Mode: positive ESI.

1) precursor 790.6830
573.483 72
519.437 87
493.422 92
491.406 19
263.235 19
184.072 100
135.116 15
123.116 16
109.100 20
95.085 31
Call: Level 3: TG 46:3 | C49H88O6 | [M+NH4]+. Elutes at 67.1 min.
Assigned peaks: m/z 573.483 C37H65O4+ | m/z 519.437 C33H59O4+ | m/z 493.422 C31H57O4+ | m/z 491.406 C31H55O4+ | m/z 263.235 C18H31O+ | m/z 135.116 C10H15+ | m/z 123.116 C9H15+ | m/z 109.100 C8H13+ | m/z 95.085 C7H11+

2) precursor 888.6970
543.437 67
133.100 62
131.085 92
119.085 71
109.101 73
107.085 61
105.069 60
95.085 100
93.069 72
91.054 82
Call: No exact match. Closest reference: TG 58:11 ([M+NH4]+ 942.7545), shifted by -54.0470 (-C4H6). (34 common, 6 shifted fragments) Likely C57H90O6, observed as [M+NH4]+. The link is tentative. Elutes at 66.3 min.
Assigned peaks: m/z 133.100 C10H13+ | m/z 131.085 C10H11+ | m/z 119.085 C9H11+ | m/z 109.101 C8H13+ | m/z 107.085 C8H11+ | m/z 105.069 C8H9+ | m/z 95.085 C7H11+ | m/z 93.069 C7H9+ | m/z 91.054 C7H7+

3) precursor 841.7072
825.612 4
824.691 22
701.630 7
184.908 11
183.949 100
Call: Unknown. Elutes at 66.1 min.

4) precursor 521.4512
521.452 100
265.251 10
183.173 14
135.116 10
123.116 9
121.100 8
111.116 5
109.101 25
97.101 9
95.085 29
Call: Composition C33H61O4+; not identified further. Elutes at 66.8 min.
Assigned peaks: m/z 521.452 precursor | m/z 265.251 C18H33O+ | m/z 183.173 C12H23O+ | m/z 135.116 C10H15+ | m/z 123.116 C9H15+ | m/z 121.100 C9H13+ | m/z 111.116 C8H15+ | m/z 109.101 C8H13+ | m/z 97.101 C7H13+ | m/z 95.085 C7H11+

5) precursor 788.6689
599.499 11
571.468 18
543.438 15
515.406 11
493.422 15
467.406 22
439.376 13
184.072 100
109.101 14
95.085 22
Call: Lipid: TG 46:4 (C49H86O6, [M+NH4]+). Elutes at 66.7 min.
Assigned peaks: m/z 599.499 C39H67O4+ | m/z 571.468 C37H63O4+ | m/z 543.438 C35H59O4+ | m/z 515.406 C33H55O4+ | m/z 493.422 C31H57O4+ | m/z 467.406 C29H55O4+ | m/z 439.376 C27H51O4+ | m/z 109.101 C8H13+ | m/z 95.085 C7H11+

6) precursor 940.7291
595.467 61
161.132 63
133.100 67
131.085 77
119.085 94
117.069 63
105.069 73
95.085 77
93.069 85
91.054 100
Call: Level 3: TG 58:12 | C61H94O6 | [M+NH4]+. Elutes at 66.9 min.
Assigned peaks: m/z 595.467 C39H63O4+ | m/z 161.132 C12H17+ | m/z 133.100 C10H13+ | m/z 131.085 C10H11+ | m/z 119.085 C9H11+ | m/z 117.069 C9H9+ | m/z 105.069 C8H9+ | m/z 95.085 C7H11+ | m/z 93.069 C7H9+ | m/z 91.054 C7H7+

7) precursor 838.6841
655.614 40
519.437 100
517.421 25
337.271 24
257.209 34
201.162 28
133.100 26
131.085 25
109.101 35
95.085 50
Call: [M+NH4]+ of TG 50:7, C53H88O6 (rule-based lipid annotation). Only the total of carbons and double bonds is known. Elutes at 66.4 min.
Assigned peaks: m/z 655.614 C48H79+ | m/z 519.437 C33H59O4+ | m/z 517.421 C33H57O4+ | m/z 337.271 C21H37O3+ | m/z 257.209 C15H29O3+ | m/z 201.162 C15H21+ | m/z 133.100 C10H13+ | m/z 131.085 C10H11+ | m/z 109.101 C8H13+ | m/z 95.085 C7H11+

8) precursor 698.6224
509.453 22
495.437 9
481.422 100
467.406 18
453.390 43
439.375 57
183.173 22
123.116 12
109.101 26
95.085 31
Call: [M+NH4]+ of TG 39:0, C42H80O6 (rule-based lipid annotation). Elutes at 66.1 min.
Assigned peaks: m/z 509.453 C32H61O4+ | m/z 495.437 C31H59O4+ | m/z 481.422 C30H57O4+ | m/z 467.406 C29H55O4+ | m/z 453.390 C28H53O4+ | m/z 439.375 C27H51O4+ | m/z 183.173 C12H23O+ | m/z 123.116 C9H15+ | m/z 109.101 C8H13+ | m/z 95.085 C7H11+

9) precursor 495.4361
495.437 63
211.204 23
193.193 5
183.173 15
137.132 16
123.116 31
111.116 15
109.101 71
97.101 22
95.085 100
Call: Composition C31H59O4+; not identified further. Elutes at 66.7 min.
Assigned peaks: m/z 495.437 precursor | m/z 211.204 C14H27O+ | m/z 193.193 C14H25+ | m/z 183.173 C12H23O+ | m/z 137.132 C10H17+ | m/z 123.116 C9H15+ | m/z 111.116 C8H15+ | m/z 109.101 C8H13+ | m/z 97.101 C7H13+ | m/z 95.085 C7H11+

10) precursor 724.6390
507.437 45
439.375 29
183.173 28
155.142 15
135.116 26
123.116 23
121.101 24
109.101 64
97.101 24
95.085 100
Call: triacylglycerol; TG 41:1; C44H82O6; [M+NH4]+. Elutes at 66.2 min.
Assigned peaks: m/z 507.437 C32H59O4+ | m/z 439.375 C27H51O4+ | m/z 183.173 C12H23O+ | m/z 155.142 C10H19O+ | m/z 135.116 C10H15+ | m/z 123.116 C9H15+ | m/z 121.101 C9H13+ | m/z 109.101 C8H13+ | m/z 97.101 C7H13+ | m/z 95.085 C7H11+

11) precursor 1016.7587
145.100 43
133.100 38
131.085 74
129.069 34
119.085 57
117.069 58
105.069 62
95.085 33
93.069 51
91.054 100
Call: Likely formula C67H98O6 ([M+NH4]+, ion C67H102NO6+). Elutes at 67.2 min.
Assigned peaks: m/z 145.100 C11H13+ | m/z 133.100 C10H13+ | m/z 131.085 C10H11+ | m/z 129.069 C10H9+ | m/z 119.085 C9H11+ | m/z 117.069 C9H9+ | m/z 105.069 C8H9+ | m/z 95.085 C7H11+ | m/z 93.069 C7H9+ | m/z 91.054 C7H7+

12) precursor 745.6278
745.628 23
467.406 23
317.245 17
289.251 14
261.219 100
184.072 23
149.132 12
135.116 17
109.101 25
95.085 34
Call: Best ion formula, uncertain: C47H85O6+. Elutes at 66.3 min.
Assigned peaks: m/z 745.628 precursor | m/z 467.406 C29H55O4+ | m/z 317.245 C21H33O2+ | m/z 289.251 C20H33O+ | m/z 261.219 C18H29O+ | m/z 184.072 C9H12O4+• | m/z 149.132 C11H17+ | m/z 135.116 C10H15+ | m/z 109.101 C8H13+ | m/z 95.085 C7H11+

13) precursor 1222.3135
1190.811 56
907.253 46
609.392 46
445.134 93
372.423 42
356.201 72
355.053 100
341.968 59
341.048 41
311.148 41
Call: Unassigned. Elutes at 67.2 min.

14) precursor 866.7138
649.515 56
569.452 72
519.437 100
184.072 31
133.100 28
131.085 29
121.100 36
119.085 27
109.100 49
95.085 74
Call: [M+NH4]+ of TG 52:7, C55H92O6 (rule-based lipid annotation). Elutes at 67.2 min.
Assigned peaks: m/z 649.515 C43H69O4+ | m/z 569.452 C37H61O4+ | m/z 519.437 C33H59O4+ | m/z 133.100 C10H13+ | m/z 131.085 C10H11+ | m/z 121.100 C9H13+ | m/z 119.085 C9H11+ | m/z 109.100 C8H13+ | m/z 95.085 C7H11+

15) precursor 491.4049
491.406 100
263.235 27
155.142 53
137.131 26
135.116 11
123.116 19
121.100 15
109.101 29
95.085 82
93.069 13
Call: Composition C31H55O4+; not identified further. Elutes at 67.2 min.
Assigned peaks: m/z 491.406 precursor | m/z 263.235 C18H31O+ | m/z 155.142 C10H19O+ | m/z 137.131 C10H17+ | m/z 135.116 C10H15+ | m/z 123.116 C9H15+ | m/z 121.100 C9H13+ | m/z 109.101 C8H13+ | m/z 95.085 C7H11+ | m/z 93.069 C7H9+

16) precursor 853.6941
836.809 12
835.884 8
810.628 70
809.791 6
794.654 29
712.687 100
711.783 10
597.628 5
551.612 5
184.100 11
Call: No annotation. Elutes at 66.5 min.

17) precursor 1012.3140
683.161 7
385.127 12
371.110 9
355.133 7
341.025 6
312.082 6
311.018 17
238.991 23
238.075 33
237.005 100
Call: Unassigned. Elutes at 66.0 min.

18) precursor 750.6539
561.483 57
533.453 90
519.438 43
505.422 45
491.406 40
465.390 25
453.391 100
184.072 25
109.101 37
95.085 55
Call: Lipid: TG 43:2 (C46H84O6, [M+NH4]+). Elutes at 66.5 min.
Assigned peaks: m/z 561.483 C36H65O4+ | m/z 533.453 C34H61O4+ | m/z 519.438 C33H59O4+ | m/z 505.422 C32H57O4+ | m/z 491.406 C31H55O4+ | m/z 465.390 C29H53O4+ | m/z 453.391 C28H53O4+ | m/z 109.101 C8H13+ | m/z 95.085 C7H11+

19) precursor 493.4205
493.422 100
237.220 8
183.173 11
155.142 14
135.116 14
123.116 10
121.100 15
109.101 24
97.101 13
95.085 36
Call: Composition C31H57O4+; not identified further. Elutes at 66.9 min.
Assigned peaks: m/z 493.422 precursor | m/z 237.220 C16H29O+ | m/z 183.173 C12H23O+ | m/z 155.142 C10H19O+ | m/z 135.116 C10H15+ | m/z 123.116 C9H15+ | m/z 121.100 C9H13+ | m/z 109.101 C8H13+ | m/z 97.101 C7H13+ | m/z 95.085 C7H11+

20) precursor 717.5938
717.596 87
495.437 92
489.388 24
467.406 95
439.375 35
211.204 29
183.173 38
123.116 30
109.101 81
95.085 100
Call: Likely formula C43H82O6 ([M+Na]+, ion C43H82NaO6+). Likely class: Glycerolipids. Elutes at 66.7 min.
Assigned peaks: m/z 717.596 precursor | m/z 489.388 C29H54NaO4+ | m/z 211.204 C14H27O+ | m/z 183.173 C12H23O+ | m/z 123.116 C9H15+ | m/z 109.101 C8H13+ | m/z 95.085 C7H11+

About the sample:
Sample origin: Mus musculus
Run details: strain: C57BL/6J; method: LC-MS/MS lipidomics, HSS T3 column, Velos Orbitrap, positive mode; material: lung
Study: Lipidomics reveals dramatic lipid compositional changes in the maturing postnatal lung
